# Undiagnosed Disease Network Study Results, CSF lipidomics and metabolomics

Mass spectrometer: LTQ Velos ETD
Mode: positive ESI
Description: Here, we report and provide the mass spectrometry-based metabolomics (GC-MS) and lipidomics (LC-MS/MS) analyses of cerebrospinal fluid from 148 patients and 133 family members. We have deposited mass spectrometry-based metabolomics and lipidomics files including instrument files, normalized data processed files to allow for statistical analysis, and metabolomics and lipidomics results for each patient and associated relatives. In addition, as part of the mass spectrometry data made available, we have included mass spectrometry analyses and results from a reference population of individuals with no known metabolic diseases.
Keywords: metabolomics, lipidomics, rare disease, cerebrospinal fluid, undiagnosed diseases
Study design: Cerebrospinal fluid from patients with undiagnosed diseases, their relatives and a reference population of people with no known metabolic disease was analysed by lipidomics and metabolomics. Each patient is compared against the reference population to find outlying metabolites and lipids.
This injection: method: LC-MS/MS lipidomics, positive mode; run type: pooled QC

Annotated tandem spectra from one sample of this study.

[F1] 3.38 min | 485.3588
mz:102.0914 | rel_int:11 | assignment:C5H12NO+
mz:128.1074 | rel_int:1 | assignment:C7H14NO+
mz:184.1701 | rel_int:14 | assignment:C11H22NO+
mz:302.1969 | rel_int:7 | assignment:C15H28NO5+
mz:345.2392 | rel_int:1
mz:385.2709 | rel_int:4 | assignment:C20H37N2O5+
mz:424.3086 | rel_int:1
mz:485.3594 | rel_int:100 | assignment:C26H49N2O6+ precursor
Interpretation: Ion C26H49N2O6+, likely [M+H]+ of C26H48N2O6; structure open. Estimated probability 0.99.
Possible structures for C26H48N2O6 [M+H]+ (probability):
  CC1(C)CC(OC(=O)CCC(=O)OC2CC(C)(C)N(CCO)C(C)(C)C2)CC(C)(C)N1CCO 0.49
  CCON1C(C)(C)CC(OC(=O)CCC(=O)OC2CC(C)(C)N(OCC)C(C)(C)C2)CC1(C)C 0.05
  not listed 0.46

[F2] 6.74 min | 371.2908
mz:116.0707 | rel_int:2
mz:143.0820 | rel_int:36 | assignment:C6H11N2O2+
mz:144.0658 | rel_int:100 | assignment:C6H10NO3+
mz:161.0924 | rel_int:15 | assignment:C6H13N2O3+
mz:211.2061 | rel_int:2
mz:228.2327 | rel_int:10 | assignment:C14H30NO+
Interpretation: Ion C20H39N2O4+, likely [M+H]+ of C20H38N2O4; structure open. Estimated probability 1.00.
Possible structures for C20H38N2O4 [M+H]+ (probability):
  CCCCCCCCCCCCCC(=O)NC(CCC(N)=O)C(=O)OC (in silico) 0.23
  not listed 0.77

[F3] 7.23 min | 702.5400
mz:131.0705 | rel_int:4 | assignment:C6H11O3+
mz:133.0862 | rel_int:100 | assignment:C6H13O3+
mz:175.0970 | rel_int:4
mz:177.1125 | rel_int:37 | assignment:C8H17O4+
mz:221.1389 | rel_int:7 | assignment:C10H21O5+
mz:265.1655 | rel_int:3
mz:459.2804 | rel_int:2
mz:503.3074 | rel_int:14 | assignment:C22H47O12+
Interpretation: Ion C35H76NO12+, likely [M+NH4]+ of C35H72O12; structure open. Estimated probability 0.95.
Possible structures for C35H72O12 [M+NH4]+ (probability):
  CCCCCCCCCCCCCOCCOCCOCCOCCOCCOCCOCCOCCOCCOCCOCCO 0.26
  CC(C)CCCCCCCCCCOCCOCCOCCOCCOCCOCCOCCOCCOCCOCCOCCO 0.11
  not listed 0.63

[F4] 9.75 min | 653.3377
mz:369.1451 | rel_int:100 | assignment:C21H17N6O+
mz:447.1484 | rel_int:27 | assignment:C27H18FN5O+•
mz:596.4202 | rel_int:7
mz:597.2661 | rel_int:32
mz:621.3243 | rel_int:3
Interpretation: Best formula C36H41FN8O3 as [M+H]+; not identified further.

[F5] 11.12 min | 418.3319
mz:98.9754 | rel_int:3
mz:120.0810 | rel_int:80 | assignment:C8H10N+
mz:163.0757 | rel_int:4 | assignment:C10H11O2+
mz:180.1023 | rel_int:100 | assignment:C10H14NO2+
mz:358.4448 | rel_int:8
Interpretation: Ion C26H44NO3+, likely [M+H]+ of C26H43NO3; structure open. Estimated probability 0.97.
Possible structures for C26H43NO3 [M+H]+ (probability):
  methyl (2S)-2-(hexadecanoylamino)-3-phenylpropanoate, CCCCCCCCCCCCCCCC(=O)NC(Cc1ccccc1)C(=O)OC (in silico) 0.24
  not listed 0.76
